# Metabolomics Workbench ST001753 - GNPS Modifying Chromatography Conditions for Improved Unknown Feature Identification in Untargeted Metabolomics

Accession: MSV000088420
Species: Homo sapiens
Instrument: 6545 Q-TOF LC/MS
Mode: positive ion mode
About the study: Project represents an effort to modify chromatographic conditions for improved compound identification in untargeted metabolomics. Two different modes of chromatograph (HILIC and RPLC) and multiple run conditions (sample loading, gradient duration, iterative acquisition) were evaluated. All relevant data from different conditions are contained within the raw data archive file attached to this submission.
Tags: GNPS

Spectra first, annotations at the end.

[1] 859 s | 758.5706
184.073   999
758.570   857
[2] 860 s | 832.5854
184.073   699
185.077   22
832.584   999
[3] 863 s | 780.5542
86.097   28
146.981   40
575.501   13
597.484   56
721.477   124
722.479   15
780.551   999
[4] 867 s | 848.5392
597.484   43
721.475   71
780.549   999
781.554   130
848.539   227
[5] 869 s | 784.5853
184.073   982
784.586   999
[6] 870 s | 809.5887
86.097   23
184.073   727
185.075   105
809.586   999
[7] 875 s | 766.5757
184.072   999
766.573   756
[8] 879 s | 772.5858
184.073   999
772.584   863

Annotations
1 (758.5706): Lipid PC 34:2 (C42H80NO8P, [M+H]+); chains and positions are not fixed. Confidence 0.99.
Peak assignments: 184.073: C5H15NO4P+ | 758.570: C42H81NO8P+ precursor
2 (832.5854): Level 3: PC 40:7 | C48H82NO8P | [M+H]+.
Peak assignments: 184.073: C5H15NO4P+ | 832.584: C48H83NO8P+ precursor
3 (780.5542): C42H80NNaO8P+; most likely C42H80NO8P as [M+Na]+. No structure assigned. Class: Glycerophospholipids. Confidence 0.95.
Peak assignments: 86.097: C5H12N+ | 146.981: C2H5NaO4P+ | 721.477: C39H71NaO8P+ (loss of C3H9N) | 780.551: C42H80NNaO8P+ precursor
4 (848.5392): Unknown.
5 (784.5853): C44H83NO8P+; most likely C44H82NO8P as [M+H]+. No structure assigned. Class: Glycerophospholipids. Confidence 0.94.
Peak assignments: 184.073: C5H15NO4P+ | 784.586: C44H83NO8P+ precursor
6 (809.5887): Unknown.
7 (766.5757): Ion formula C44H81NO7P+; adduct and structure open. Class: Glycerophospholipids.
Peak assignments: 184.072: C5H15NO4P+ | 766.573: C44H81NO7P+ precursor
8 (772.5858): C43H83NO8P+; most likely C43H82NO8P as [M+H]+. No structure assigned. Confidence 0.99.
Peak assignments: 184.073: C5H15NO4P+ | 772.584: C43H83NO8P+ precursor
